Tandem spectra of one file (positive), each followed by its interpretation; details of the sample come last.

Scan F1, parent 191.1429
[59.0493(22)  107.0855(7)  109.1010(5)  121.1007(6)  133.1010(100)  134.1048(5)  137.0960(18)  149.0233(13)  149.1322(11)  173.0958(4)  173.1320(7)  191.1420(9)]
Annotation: Ion formula C13H19O+; adduct and structure open. Confidence 1.00. RT 579 s.
Peaks: 59.0493 C3H7O+; 107.0855 C8H11+; 109.1010 C8H13+; 121.1007 C9H13+; 133.1010 C10H13+; 137.0960 C9H13O+; 149.1322 C11H17+; 173.1320 C13H17+; 191.1420 C13H19O+ precursor

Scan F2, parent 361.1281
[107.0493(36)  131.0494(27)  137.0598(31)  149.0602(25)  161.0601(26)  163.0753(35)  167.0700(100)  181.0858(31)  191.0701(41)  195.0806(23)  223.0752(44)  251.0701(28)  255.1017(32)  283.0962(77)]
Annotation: Likely formula C19H20O7 ([M+H]+, ion C19H21O7+). Confidence 0.79. RT 581 s.
Peaks: 107.0493 C7H7O+; 131.0494 C9H7O+; 137.0598 C8H9O2+; 149.0602 C9H9O2+; 161.0601 C10H9O2+; 163.0753 C10H11O2+; 167.0700 C9H11O3+; 181.0858 C10H13O3+; 191.0701 C11H11O3+; 195.0806 C14H11O+; 223.0752 C15H11O2+; 251.0701 C16H11O3+; 255.1017 C16H15O3+; 283.0962 C17H15O4+

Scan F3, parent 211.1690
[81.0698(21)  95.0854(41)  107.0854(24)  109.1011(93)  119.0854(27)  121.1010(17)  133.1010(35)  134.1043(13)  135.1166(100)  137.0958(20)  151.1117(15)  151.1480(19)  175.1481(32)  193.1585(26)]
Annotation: Ion formula C13H23O2+; adduct and structure open. Confidence 1.00. RT 585 s.
Peaks: 81.0698 C6H9+; 95.0854 C7H11+; 107.0854 C8H11+; 109.1011 C8H13+; 121.1010 C9H13+; 133.1010 C10H13+; 135.1166 C10H15+; 137.0958 C9H13O+; 151.1117 C10H15O+; 151.1480 C11H19+; 175.1481 C13H19+; 193.1585 C13H21O+

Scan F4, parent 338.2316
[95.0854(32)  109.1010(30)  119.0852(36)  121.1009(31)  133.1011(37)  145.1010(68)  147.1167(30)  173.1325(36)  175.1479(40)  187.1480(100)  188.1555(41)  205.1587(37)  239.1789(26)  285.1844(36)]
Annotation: Likely formula C19H28O4 ([M+NH4]+, ion C19H32NO4+). Confidence 0.98. RT 585 s.
Peaks: 95.0854 C7H11+; 109.1010 C8H13+; 119.0852 C9H11+; 121.1009 C9H13+; 133.1011 C10H13+; 145.1010 C11H13+; 147.1167 C11H15+; 173.1325 C13H17+; 175.1479 C13H19+; 187.1480 C14H19+; 188.1555 C14H20+•; 205.1587 C14H21O+; 239.1789 C18H23+; 285.1844 C19H25O2+

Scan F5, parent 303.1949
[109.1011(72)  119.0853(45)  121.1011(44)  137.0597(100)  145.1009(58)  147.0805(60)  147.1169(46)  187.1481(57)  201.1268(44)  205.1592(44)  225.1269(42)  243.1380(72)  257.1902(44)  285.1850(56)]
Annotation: Ion formula C19H27O3+; adduct and structure open. Confidence 1.00. RT 586 s.
Peaks: 109.1011 C8H13+; 119.0853 C9H11+; 121.1011 C9H13+; 137.0597 C8H9O2+; 145.1009 C11H13+; 147.0805 C10H11O+; 147.1169 C11H15+; 187.1481 C14H19+; 201.1268 C14H17O+; 205.1592 C14H21O+; 225.1269 C16H17O+; 243.1380 C16H19O2+; 257.1902 C18H25O+; 285.1850 C19H25O2+

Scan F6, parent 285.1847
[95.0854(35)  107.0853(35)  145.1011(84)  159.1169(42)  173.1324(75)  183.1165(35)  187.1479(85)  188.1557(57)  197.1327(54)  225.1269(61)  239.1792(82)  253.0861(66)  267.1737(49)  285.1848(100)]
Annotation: Ion formula C19H25O2+; adduct and structure open. Confidence 1.00. Co-elutes with F4, which gives this ion as a fragment: possibly formed in the source. RT 587 s.
Peaks: 95.0854 C7H11+; 107.0853 C8H11+; 145.1011 C11H13+; 159.1169 C12H15+; 173.1324 C13H17+; 183.1165 C14H15+; 187.1479 C14H19+; 188.1557 C14H20+•; 197.1327 C15H17+; 225.1269 C16H17O+; 239.1792 C18H23+; 267.1737 C19H23O+; 285.1848 C19H25O2+ precursor

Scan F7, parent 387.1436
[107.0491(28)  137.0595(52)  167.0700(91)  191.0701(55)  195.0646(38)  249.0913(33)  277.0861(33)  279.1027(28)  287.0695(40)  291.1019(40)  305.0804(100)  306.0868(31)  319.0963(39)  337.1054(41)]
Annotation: Ion formula C21H23O7+; adduct and structure open. Confidence 1.00. RT 589 s.
Peaks: 107.0491 C7H7O+; 137.0595 C8H9O2+; 167.0700 C9H11O3+; 191.0701 C11H11O3+; 195.0646 C10H11O4+; 249.0913 C17H13O2+; 277.0861 C18H13O3+; 287.0695 C19H11O3+; 291.1019 C19H15O3+; 305.0804 C19H13O4+; 319.0963 C20H15O4+; 337.1054 C20H17O5+

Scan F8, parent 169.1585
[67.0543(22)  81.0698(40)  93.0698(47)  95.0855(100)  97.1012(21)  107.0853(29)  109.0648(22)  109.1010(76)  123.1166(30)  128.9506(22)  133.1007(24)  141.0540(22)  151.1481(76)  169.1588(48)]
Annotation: Ion formula C11H21O+; adduct and structure open. Confidence 1.00. RT 589 s.
Peaks: 67.0543 C5H7+; 81.0698 C6H9+; 95.0855 C7H11+; 97.1012 C7H13+; 107.0853 C8H11+; 109.1010 C8H13+; 123.1166 C9H15+; 151.1481 C11H19+; 169.1588 C11H21O+ precursor

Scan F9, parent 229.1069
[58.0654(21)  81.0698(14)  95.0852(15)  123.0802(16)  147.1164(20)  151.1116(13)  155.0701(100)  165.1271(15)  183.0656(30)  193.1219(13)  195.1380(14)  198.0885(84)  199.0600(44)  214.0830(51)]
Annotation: Likely formula C11H16O5 ([M+H]+, ion C11H17O5+). Confidence 0.97. RT 590 s.
Peaks: 81.0698 C6H9+; 95.0852 C7H11+; 123.0802 C8H11O+; 151.1116 C10H15O+; 155.0701 C8H11O3+; 183.0656 C9H11O4+; 198.0885 C10H14O4+•; 199.0600 C9H11O5+; 214.0830 C10H14O5+•
Candidates for C11H16O5 [M+H]+, with the chance of each: 1,2,3,4,5-Pentamethoxybenzene, COc1cc(OC)c(OC)c(OC)c1OC: 0.31; not listed: 0.69

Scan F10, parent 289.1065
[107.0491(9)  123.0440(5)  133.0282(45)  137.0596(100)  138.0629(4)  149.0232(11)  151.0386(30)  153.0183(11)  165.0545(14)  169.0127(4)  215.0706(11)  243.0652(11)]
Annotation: Likely formula C16H16O5 ([M+H]+, ion C16H17O5+). Confidence 0.95. RT 590 s.
Peaks: 107.0491 C7H7O+; 123.0440 C7H7O2+; 133.0282 C8H5O2+; 137.0596 C8H9O2+; 149.0232 C8H5O3+; 151.0386 C8H7O3+; 153.0183 C7H5O4+; 165.0545 C9H9O3+; 169.0127 C7H5O5+; 215.0706 C13H11O3+; 243.0652 C14H11O4+
Candidates for C16H16O5 [M+H]+, with the chance of each: 1,2-bis(4-hydroxy-3-methoxyphenyl)ethanone, COc1cc(CC(=O)c2ccc(O)c(OC)c2)ccc1O: 0.15; COc1ccc(C(=O)Cc2ccc(O)c(OC)c2)c(O)c1: 0.03; not listed: 0.82

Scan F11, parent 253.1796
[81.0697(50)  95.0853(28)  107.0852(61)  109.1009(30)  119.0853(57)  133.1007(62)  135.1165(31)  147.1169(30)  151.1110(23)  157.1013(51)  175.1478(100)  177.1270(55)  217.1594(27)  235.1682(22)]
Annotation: Ion formula C15H25O3+; adduct and structure open. Confidence 1.00. RT 591 s.
Peaks: 81.0697 C6H9+; 95.0853 C7H11+; 107.0852 C8H11+; 109.1009 C8H13+; 119.0853 C9H11+; 133.1007 C10H13+; 135.1165 C10H15+; 147.1169 C11H15+; 151.1110 C10H15O+; 157.1013 C12H13+; 175.1478 C13H19+; 177.1270 C12H17O+; 217.1594 C15H21O+; 235.1682 C15H23O2+

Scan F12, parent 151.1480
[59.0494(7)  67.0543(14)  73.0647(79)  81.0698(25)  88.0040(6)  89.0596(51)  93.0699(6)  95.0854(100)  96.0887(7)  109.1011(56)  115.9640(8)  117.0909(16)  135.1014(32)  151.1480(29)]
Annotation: Ion formula C11H19+; adduct and structure open. Confidence 1.00. RT 592 s.
Peaks: 67.0543 C5H7+; 81.0698 C6H9+; 93.0699 C7H9+; 95.0854 C7H11+; 109.1011 C8H13+; 151.1480 C11H19+ precursor

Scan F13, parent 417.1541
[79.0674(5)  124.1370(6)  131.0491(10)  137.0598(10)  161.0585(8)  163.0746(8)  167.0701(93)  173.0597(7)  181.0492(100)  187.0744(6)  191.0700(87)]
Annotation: Tentative composition C22H25O8+. Confidence 0.84. RT 592 s.
Peaks: 131.0491 C9H7O+; 137.0598 C8H9O2+; 163.0746 C10H11O2+; 167.0701 C9H11O3+; 173.0597 C11H9O2+; 181.0492 C9H9O4+; 187.0744 C12H11O2+; 191.0700 C11H11O3+

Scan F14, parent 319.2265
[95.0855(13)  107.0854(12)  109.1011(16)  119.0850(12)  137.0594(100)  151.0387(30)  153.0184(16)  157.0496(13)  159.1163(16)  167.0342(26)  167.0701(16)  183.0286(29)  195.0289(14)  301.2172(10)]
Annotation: Ion formula C20H31O3+; adduct and structure open. Confidence 1.00. RT 592 s.
Peaks: 95.0855 C7H11+; 107.0854 C8H11+; 109.1011 C8H13+; 119.0850 C9H11+; 137.0594 C8H9O2+; 151.0387 C8H7O3+; 159.1163 C12H15+; 167.0701 C9H11O3+; 301.2172 C20H29O2+

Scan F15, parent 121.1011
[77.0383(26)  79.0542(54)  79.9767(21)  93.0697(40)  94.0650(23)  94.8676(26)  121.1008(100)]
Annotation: Ion formula C9H13+; adduct and structure open. Confidence 1.00. RT 593 s.
Peaks: 77.0383 C6H5+; 79.0542 C6H7+; 93.0697 C7H9+; 121.1008 C9H13+ precursor

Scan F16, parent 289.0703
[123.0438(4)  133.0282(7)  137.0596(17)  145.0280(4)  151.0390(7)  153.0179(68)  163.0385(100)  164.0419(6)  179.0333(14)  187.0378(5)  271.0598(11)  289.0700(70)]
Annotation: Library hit: Eriodictyol; C15H12O6; [M+H]+; O=C1CC(c2ccc(O)c(O)c2)Oc2cc(O)cc(O)c21. The isomer 3-(3,4-Dihydroxyphenyl)-1-(2,4,6-trihydroxyphenyl)prop-2-en-1-one (O=C(C=Cc1ccc(O)c(O)c1)c1c(O)cc(O)cc1O) fits about as well. RT 594 s.
Peaks: 123.0438 C7H7O2+; 133.0282 C8H5O2+; 137.0596 C8H9O2+; 145.0280 C9H5O2+; 151.0390 C8H7O3+; 153.0179 C7H5O4+; 163.0385 C9H7O3+; 179.0333 C9H7O4+; 187.0378 C11H7O3+; 271.0598 C15H11O5+; 289.0700 C15H13O6+ precursor

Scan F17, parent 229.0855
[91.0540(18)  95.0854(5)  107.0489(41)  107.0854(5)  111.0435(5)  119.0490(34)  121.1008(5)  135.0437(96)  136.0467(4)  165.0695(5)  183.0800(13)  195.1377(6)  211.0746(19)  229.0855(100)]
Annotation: Ion formula C14H13O3+; adduct and structure open. Confidence 1.00. RT 595 s.
Peaks: 91.0540 C7H7+; 107.0489 C7H7O+; 111.0435 C6H7O2+; 119.0490 C8H7O+; 135.0437 C8H7O2+; 165.0695 C13H9+; 183.0800 C13H11O+; 211.0746 C14H11O2+; 229.0855 C14H13O3+ precursor

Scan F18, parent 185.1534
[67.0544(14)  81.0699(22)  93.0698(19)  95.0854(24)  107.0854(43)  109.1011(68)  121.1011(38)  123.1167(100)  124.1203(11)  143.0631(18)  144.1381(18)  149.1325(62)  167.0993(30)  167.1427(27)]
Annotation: Likely formula C11H20O2 ([M+H]+, ion C11H21O2+). Confidence 0.98. RT 596 s.
Peaks: 67.0544 C5H7+; 81.0699 C6H9+; 93.0698 C7H9+; 95.0854 C7H11+; 107.0854 C8H11+; 109.1011 C8H13+; 121.1011 C9H13+; 123.1167 C9H15+; 149.1325 C11H17+; 167.1427 C11H19O+

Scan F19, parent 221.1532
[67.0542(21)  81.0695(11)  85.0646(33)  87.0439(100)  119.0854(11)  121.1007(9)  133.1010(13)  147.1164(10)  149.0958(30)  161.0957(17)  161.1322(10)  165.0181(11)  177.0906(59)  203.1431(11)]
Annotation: Ion formula C14H21O2+; adduct and structure open. Confidence 1.00. RT 596 s.
Peaks: 67.0542 C5H7+; 81.0695 C6H9+; 85.0646 C5H9O+; 87.0439 C4H7O2+; 119.0854 C9H11+; 121.1007 C9H13+; 133.1010 C10H13+; 147.1164 C11H15+; 149.0958 C10H13O+; 161.0957 C11H13O+; 161.1322 C12H17+; 177.0906 C11H13O2+; 203.1431 C14H19O+

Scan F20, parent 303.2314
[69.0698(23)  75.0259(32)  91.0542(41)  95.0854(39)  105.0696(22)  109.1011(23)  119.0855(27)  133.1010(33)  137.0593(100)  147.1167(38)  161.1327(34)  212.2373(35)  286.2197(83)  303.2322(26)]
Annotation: Ion formula C20H31O2+; adduct and structure open. Confidence 1.00. RT 597 s.
Peaks: 69.0698 C5H9+; 91.0542 C7H7+; 95.0854 C7H11+; 105.0696 C8H9+; 109.1011 C8H13+; 119.0855 C9H11+; 133.1010 C10H13+; 137.0593 C8H9O2+; 147.1167 C11H15+; 161.1327 C12H17+; 303.2322 C20H31O2+ precursor

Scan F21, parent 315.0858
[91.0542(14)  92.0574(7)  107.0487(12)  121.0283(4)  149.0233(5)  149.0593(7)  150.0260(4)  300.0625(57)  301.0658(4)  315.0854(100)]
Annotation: Likely formula C17H14O6 ([M+H]+, ion C17H15O6+). Confidence 0.94. RT 597 s.
Peaks: 91.0542 C7H7+; 107.0487 C7H7O+; 121.0283 C7H5O2+; 149.0233 C8H5O3+; 149.0593 C9H9O2+; 300.0625 C16H12O6+•; 315.0854 C17H15O6+ precursor

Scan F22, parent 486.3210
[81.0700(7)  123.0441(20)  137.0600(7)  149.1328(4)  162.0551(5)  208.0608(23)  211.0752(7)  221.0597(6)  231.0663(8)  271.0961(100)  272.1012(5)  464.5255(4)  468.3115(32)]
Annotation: Tentative composition C29H44NO5+. Confidence 0.80. RT 598 s.
Peaks: 81.0700 C6H9+; 123.0441 C7H7O2+; 137.0600 C8H9O2+; 149.1328 C11H17+; 162.0551 C9H8NO2+; 208.0608 C10H10NO4+; 211.0752 C14H11O2+; 221.0597 C15H9O2+; 271.0961 C16H15O4+; 468.3115 C29H42NO4+

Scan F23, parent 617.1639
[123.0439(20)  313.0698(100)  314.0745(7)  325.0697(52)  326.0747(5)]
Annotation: Ion formula C33H29O12+; adduct and structure open. Confidence 0.95. RT 598 s.
Peaks: 123.0439 C7H7O2+; 313.0698 C17H13O6+; 325.0697 C18H13O6+

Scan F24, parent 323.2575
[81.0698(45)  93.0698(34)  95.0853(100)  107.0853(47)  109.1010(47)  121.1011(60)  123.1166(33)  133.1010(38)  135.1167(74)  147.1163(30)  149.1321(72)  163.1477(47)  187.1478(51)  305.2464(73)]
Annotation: Ion formula C20H35O3+; adduct and structure open. Confidence 1.00. RT 599 s.
Peaks: 81.0698 C6H9+; 93.0698 C7H9+; 95.0853 C7H11+; 107.0853 C8H11+; 109.1010 C8H13+; 121.1011 C9H13+; 123.1166 C9H15+; 133.1010 C10H13+; 135.1167 C10H15+; 147.1163 C11H15+; 149.1321 C11H17+; 163.1477 C12H19+; 305.2464 C20H33O2+

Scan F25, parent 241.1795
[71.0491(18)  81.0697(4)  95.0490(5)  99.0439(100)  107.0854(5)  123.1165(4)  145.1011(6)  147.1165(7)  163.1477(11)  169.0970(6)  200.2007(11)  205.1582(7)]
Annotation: Likely formula C14H24O3 ([M+H]+, ion C14H25O3+). Confidence 0.97. RT 603 s.
Peaks: 71.0491 C4H7O+; 81.0697 C6H9+; 95.0490 C6H7O+; 99.0439 C5H7O2+; 107.0854 C8H11+; 123.1165 C9H15+; 145.1011 C11H13+; 147.1165 C11H15+; 163.1477 C12H19+; 205.1582 C14H21O+

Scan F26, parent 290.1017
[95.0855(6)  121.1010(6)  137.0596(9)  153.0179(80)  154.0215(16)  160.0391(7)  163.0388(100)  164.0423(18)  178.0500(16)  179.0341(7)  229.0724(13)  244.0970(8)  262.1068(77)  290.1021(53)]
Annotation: Ion formula C15H16NO5+; adduct and structure open. Confidence 0.93. RT 603 s.
Peaks: 95.0855 C7H11+; 121.1010 C9H13+; 137.0596 C8H9O2+; 153.0179 C7H5O4+; 160.0391 C9H6NO2+; 163.0388 C9H7O3+; 178.0500 C9H8NO3+; 179.0341 C9H7O4+; 229.0724 C13H11NO3+•; 244.0970 C14H14NO3+; 262.1068 C14H16NO4+; 290.1021 C15H16NO5+ precursor

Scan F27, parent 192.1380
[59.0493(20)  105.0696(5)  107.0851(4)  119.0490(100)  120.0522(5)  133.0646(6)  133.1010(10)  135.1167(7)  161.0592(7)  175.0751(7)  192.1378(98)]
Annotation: Ion formula C12H18NO+; adduct and structure open. Class: Benzene and substituted derivatives. Confidence 1.00. RT 604 s.
Peaks: 59.0493 C3H7O+; 105.0696 C8H9+; 107.0851 C8H11+; 119.0490 C8H7O+; 133.0646 C9H9O+; 133.1010 C10H13+; 135.1167 C10H15+; 192.1378 C12H18NO+ precursor

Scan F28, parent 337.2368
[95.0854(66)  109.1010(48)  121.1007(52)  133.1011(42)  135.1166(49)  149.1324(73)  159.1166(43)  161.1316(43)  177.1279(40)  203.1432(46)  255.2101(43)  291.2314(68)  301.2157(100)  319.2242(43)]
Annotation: Ion formula C20H33O4+; adduct and structure open. Confidence 1.00. RT 609 s.
Peaks: 95.0854 C7H11+; 109.1010 C8H13+; 121.1007 C9H13+; 133.1011 C10H13+; 135.1166 C10H15+; 149.1324 C11H17+; 159.1166 C12H15+; 161.1316 C12H17+; 177.1279 C12H17O+; 203.1432 C14H19O+; 255.2101 C19H27+; 291.2314 C19H31O2+; 301.2157 C20H29O2+

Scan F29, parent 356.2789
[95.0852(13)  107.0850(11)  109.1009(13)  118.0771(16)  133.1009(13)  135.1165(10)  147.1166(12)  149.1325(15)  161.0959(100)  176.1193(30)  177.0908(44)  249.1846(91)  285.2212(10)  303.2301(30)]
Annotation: Likely formula C20H34O4 ([M+NH4]+, ion C20H38NO4+). Confidence 0.98. RT 612 s.
Peaks: 95.0852 C7H11+; 107.0850 C8H11+; 109.1009 C8H13+; 118.0771 C9H10+•; 133.1009 C10H13+; 135.1165 C10H15+; 147.1166 C11H15+; 149.1325 C11H17+; 161.0959 C11H13O+; 176.1193 C12H16O+•; 177.0908 C11H13O2+; 285.2212 C20H29O+; 303.2301 C20H31O2+
Candidates for C20H34O4 [M+NH4]+, with the chance of each: CC(CCC1(C)C(C)CCC2(CO)C(CO)=CCCC21)CC(=O)O: 0.10; not listed: 0.90

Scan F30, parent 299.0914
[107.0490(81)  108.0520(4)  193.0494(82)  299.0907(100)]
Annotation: Likely formula C17H14O5 ([M+H]+, ion C17H15O5+). Confidence 1.00. RT 617 s.
Peaks: 107.0490 C7H7O+; 193.0494 C10H9O4+; 299.0907 C17H15O5+ precursor

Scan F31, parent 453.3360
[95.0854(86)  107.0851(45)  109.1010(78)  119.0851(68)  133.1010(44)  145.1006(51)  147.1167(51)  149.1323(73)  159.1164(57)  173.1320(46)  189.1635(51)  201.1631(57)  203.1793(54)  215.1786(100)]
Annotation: Ion formula C30H45O3+; adduct and structure open. Confidence 1.00. RT 618 s.
Peaks: 95.0854 C7H11+; 107.0851 C8H11+; 109.1010 C8H13+; 119.0851 C9H11+; 133.1010 C10H13+; 145.1006 C11H13+; 147.1167 C11H15+; 149.1323 C11H17+; 159.1164 C12H15+; 173.1320 C13H17+; 189.1635 C14H21+; 201.1631 C15H21+; 203.1793 C15H23+; 215.1786 C16H23+

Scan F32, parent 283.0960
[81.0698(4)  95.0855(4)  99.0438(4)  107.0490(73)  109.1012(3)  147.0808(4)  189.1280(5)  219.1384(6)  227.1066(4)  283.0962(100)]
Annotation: Ion formula C17H15O4+; adduct and structure open. Confidence 1.00. RT 619 s.
Peaks: 81.0698 C6H9+; 99.0438 C5H7O2+; 107.0490 C7H7O+; 147.0808 C10H11O+; 227.1066 C15H15O2+; 283.0962 C17H15O4+ precursor

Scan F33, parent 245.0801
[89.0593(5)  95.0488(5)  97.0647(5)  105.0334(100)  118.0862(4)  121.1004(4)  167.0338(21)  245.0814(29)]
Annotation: Ion formula C14H13O4+; adduct and structure open. Confidence 1.00. RT 619 s.
Peaks: 95.0488 C6H7O+; 97.0647 C6H9O+; 105.0334 C7H5O+; 167.0338 C8H7O4+; 245.0814 C14H13O4+ precursor

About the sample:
The study covers: Aspergillaceae sp., Meruliaceae sp.
Acquired on: Q Exactive Plus
Preparation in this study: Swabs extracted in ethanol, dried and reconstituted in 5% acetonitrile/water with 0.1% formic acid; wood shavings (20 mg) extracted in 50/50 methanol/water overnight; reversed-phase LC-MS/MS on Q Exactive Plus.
Material: unwetted wood shavings
Extract: 50/50 methanol/water
Project: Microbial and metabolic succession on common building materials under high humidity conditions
